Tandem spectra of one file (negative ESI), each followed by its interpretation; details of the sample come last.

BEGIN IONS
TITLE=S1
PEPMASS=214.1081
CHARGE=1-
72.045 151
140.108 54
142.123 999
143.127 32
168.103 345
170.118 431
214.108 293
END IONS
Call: Main product ions: 170.118 C9H16NO2-, 168.103 C9H14NO2-, 142.123 C8H16NO-, 140.108 C8H14NO-, 72.045 C3H6NO-. The ion is C10H16NO4-.

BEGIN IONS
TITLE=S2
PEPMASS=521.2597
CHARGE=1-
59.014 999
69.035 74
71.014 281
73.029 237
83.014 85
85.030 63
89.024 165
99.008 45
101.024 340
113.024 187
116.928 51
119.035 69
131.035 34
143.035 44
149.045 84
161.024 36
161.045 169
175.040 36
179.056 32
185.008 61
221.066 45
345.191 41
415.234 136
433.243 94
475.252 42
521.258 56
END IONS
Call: Peaks explained: 101.024 C4H5O3-, 59.014 C2H3O2-. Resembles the [M+HCOO]- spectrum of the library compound (CC(C)=CCCC(C)=CCOC1OC(COC2OCC(O)(CO)C2O)C(O)C(O)C1O, m/z 493.2291); the precursor differs by +C2H4. So [M+HCOO]- of C23H40O10. Treat the relationship as a lead only. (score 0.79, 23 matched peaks).

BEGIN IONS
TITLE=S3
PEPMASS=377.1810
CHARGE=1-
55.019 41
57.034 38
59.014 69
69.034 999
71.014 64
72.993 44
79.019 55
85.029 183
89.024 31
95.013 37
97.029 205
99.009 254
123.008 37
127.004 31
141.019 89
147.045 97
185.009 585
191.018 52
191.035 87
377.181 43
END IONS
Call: The ion is C17H29O9-.

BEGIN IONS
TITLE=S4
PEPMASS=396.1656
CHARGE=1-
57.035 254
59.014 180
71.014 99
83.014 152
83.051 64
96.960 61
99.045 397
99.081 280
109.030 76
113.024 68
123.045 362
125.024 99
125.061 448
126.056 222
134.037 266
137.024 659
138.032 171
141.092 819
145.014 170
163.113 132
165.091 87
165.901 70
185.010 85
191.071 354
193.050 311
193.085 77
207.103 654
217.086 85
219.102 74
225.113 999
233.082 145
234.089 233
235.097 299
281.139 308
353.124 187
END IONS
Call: Ion formula probably C19H26NO8-.

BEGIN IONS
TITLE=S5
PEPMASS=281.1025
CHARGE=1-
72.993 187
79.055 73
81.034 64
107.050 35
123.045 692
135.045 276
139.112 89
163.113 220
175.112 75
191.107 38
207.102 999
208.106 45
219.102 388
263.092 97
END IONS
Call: Peaks explained: 207.102 C12H15O3-, 123.045 C7H7O2-. Ion C14H17O6-, likely [M-H]- of C14H18O6; structure open.

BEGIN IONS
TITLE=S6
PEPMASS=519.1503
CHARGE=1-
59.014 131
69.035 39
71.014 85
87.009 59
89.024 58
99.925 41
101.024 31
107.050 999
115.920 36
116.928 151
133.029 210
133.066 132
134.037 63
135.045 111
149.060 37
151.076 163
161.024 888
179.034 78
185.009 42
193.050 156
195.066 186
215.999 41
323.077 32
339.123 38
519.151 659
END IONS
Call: Assigned ions: 195.066 C10H11O4-, 193.050 C10H9O4-, 161.024 C9H5O3-, 151.076 C9H11O2-, 133.029 C8H5O2-, 107.050 C7H7O-. Ion C25H27O12-, likely [M-H]- of C25H28O12; structure open.

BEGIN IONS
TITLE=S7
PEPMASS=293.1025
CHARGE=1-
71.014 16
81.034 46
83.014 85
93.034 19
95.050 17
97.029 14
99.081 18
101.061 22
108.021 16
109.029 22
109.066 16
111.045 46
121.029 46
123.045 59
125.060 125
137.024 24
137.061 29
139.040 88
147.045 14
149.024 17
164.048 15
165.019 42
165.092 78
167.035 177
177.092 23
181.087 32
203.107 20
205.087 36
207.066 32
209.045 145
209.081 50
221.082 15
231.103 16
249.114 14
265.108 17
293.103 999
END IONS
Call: The ion is C15H17O6-.

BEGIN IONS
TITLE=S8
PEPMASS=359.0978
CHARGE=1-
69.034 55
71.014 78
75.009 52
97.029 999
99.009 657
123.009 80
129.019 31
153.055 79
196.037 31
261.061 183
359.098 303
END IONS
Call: Fragment formulas: 261.061 C10H13O8-, 99.009 C4H3O3-, 97.029 C5H5O2-. Ion C15H19O10-, likely [M-H]- of C15H20O10; structure open.

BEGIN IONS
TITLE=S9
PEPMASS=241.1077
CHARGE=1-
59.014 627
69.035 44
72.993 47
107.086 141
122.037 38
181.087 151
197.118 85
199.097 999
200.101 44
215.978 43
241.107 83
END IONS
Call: The ion is C12H17O5-.

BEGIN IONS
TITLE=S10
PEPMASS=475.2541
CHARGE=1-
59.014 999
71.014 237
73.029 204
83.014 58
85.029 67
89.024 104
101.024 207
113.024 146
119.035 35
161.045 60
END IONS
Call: The ion is C23H39O10-.

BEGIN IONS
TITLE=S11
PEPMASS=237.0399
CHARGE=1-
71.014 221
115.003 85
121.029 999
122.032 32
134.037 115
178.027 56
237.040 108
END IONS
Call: The ion is C11H9O6-. Class: Benzene and substituted derivatives.

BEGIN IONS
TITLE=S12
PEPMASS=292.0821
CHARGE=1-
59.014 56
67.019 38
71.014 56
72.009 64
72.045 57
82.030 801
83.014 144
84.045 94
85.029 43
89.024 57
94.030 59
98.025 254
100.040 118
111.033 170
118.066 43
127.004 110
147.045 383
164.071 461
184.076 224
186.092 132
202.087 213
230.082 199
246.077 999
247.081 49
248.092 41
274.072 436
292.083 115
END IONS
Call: The ion is C14H14NO6-. Class: Carboxylic acids and derivatives.

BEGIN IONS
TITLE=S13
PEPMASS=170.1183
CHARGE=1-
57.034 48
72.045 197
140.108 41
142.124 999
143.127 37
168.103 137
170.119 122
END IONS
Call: The ion is C9H16NO2-.

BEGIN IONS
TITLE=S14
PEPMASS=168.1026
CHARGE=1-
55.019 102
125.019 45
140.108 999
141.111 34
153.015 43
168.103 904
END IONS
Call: Ion C9H14NO2-, likely [M-H]- of C9H15NO2; structure open.

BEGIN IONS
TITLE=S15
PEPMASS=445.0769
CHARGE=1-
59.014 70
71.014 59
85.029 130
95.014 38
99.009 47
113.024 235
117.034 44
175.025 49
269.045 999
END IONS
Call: Assigned ions: 269.045 C15H9O5-, 113.024 C5H5O3-. The ion is C21H17O11-.

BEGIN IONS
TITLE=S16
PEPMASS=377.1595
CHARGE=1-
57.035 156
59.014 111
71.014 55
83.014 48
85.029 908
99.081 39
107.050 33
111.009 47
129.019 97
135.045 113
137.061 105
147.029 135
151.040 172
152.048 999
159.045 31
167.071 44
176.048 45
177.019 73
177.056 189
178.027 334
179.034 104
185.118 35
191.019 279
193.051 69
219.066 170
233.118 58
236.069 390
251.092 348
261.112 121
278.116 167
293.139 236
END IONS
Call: Main product ions: 251.092 C13H15O5-, 85.029 C4H5O2-. Ion formula probably C20H25O7-.
Candidates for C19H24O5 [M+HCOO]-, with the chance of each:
  Trichothecin, CC=CC(=O)OC1CC2OC3C=C(C)C(=O)CC3(C)C1(C)C21CO1 30%
  other 70%

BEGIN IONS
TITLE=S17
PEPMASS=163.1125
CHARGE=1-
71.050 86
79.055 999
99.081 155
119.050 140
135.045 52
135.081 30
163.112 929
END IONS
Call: Assigned ions: 119.050 C8H7O-, 99.081 C6H11O-, 79.055 C6H7-. The ion is C11H15O-.

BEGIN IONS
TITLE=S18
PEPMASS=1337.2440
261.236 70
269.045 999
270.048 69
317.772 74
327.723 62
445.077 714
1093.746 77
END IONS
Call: Not annotated.
